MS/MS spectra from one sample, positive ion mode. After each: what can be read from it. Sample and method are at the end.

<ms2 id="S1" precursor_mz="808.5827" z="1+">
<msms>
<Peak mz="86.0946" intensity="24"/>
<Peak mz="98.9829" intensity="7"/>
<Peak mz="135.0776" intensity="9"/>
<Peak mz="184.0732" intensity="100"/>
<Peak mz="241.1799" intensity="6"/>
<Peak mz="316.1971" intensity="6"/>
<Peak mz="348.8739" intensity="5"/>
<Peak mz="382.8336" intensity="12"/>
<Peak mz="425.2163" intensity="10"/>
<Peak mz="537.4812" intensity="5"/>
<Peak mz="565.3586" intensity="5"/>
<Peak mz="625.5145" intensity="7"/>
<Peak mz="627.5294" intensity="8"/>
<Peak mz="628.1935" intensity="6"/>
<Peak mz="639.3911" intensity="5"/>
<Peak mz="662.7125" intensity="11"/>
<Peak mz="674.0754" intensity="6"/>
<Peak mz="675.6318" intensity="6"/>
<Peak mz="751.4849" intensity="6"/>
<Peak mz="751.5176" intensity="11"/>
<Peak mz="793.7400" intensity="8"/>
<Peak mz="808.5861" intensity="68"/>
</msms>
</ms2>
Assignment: Level 3: PC 38:5 | C46H82NO8P | [M+H]+. Eluted at 22.5 min.
Peaks:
- 808.5861 precursor
- 751.5176 C42H74NO8P+•
- 675.6318 C44H83O4+
- 625.5145 C34H74O7P+
- 241.1799 C14H25O3+
- 184.0732 C5H15NO4P+

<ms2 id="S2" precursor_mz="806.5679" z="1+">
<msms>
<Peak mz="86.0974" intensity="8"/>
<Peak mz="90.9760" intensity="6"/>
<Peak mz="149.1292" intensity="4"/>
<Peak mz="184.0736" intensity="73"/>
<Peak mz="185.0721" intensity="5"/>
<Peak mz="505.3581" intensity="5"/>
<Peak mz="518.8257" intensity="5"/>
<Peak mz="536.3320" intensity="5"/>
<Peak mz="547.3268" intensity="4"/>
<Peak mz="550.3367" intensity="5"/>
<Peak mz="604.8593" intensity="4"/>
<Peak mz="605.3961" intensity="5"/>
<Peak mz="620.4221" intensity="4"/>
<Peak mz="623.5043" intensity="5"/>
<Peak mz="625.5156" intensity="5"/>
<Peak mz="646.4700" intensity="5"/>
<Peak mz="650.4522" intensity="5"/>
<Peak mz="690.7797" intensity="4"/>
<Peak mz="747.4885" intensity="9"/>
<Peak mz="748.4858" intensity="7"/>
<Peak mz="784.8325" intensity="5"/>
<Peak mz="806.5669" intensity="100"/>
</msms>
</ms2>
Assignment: Level 3: PC 38:6 | C46H80NO8P | [M+H]+. Sum composition; the individual chains are not resolved. Eluted at 22.6 min.
Peaks:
- 806.5669 precursor
- 650.4522 C37H65NO6P+
- 605.3961 C35H58O6P+
- 536.3320 C26H51NO8P+
- 184.0736 C5H15NO4P+

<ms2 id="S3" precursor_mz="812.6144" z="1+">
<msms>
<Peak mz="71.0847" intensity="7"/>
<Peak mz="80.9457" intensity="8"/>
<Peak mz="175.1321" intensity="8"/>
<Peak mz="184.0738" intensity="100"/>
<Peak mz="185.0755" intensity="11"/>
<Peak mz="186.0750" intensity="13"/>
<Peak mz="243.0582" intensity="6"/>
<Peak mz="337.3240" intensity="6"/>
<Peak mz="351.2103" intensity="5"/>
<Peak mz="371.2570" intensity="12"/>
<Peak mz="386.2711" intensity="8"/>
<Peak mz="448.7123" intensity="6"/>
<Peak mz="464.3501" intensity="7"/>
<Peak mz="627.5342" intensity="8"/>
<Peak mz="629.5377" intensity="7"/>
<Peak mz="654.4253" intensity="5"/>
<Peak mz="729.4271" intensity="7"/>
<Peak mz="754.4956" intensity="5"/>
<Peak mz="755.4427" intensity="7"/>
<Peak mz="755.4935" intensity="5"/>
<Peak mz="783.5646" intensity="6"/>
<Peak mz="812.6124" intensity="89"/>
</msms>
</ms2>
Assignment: PC 38:3, C46H86NO8P, [M+H]+; phosphatidylcholine by its class-specific fragments. Eluted at 22.6 min.
Peaks:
- 812.6124 precursor
- 627.5342 C41H71O4+
- 464.3501 C24H51NO5P+
- 351.2103 C27H27+
- 186.0750 C8H12NO4+
- 184.0738 C5H15NO4P+
- 175.1321 C9H19O3+
- 71.0847 C5H11+

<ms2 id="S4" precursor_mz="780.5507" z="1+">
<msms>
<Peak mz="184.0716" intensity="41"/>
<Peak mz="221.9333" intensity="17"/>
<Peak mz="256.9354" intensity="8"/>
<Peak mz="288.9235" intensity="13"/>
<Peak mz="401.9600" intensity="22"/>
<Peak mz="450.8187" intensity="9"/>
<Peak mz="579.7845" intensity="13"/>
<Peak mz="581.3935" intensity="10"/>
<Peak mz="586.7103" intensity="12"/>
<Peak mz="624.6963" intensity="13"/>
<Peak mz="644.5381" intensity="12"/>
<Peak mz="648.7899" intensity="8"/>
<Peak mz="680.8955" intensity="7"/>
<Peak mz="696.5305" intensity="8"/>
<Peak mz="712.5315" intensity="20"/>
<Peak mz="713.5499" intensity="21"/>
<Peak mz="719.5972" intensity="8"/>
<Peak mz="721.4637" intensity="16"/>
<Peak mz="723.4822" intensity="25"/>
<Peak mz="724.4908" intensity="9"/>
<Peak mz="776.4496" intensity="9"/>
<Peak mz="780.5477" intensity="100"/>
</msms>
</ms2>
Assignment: Lipid: PC 36:5 (C44H78NO8P, [M+H]+). Eluted at 22.8 min.
Peaks:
- 780.5477 precursor
- 724.4908 C40H71NO8P+ (loss of C4H8)
- 723.4822 C40H70NO8P+•
- 713.5499 C41H78O7P+ (loss of C3HNO)
- 696.5305 C40H75NO6P+ (loss of C4H4O2)
- 644.5381 C37H75NO5P+
- 581.3935 C33H58O6P+

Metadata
Organism or sample type: Homo sapiens
Acquired on: 6540 Q-TOF LC/MS
Study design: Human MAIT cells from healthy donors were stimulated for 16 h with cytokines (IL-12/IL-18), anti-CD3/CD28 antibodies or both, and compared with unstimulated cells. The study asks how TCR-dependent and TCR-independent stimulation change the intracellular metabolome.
Time: 16 h
Material: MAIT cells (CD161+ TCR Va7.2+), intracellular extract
Treatment: IL-12/IL-18 plus anti-CD3/CD28
Dataset: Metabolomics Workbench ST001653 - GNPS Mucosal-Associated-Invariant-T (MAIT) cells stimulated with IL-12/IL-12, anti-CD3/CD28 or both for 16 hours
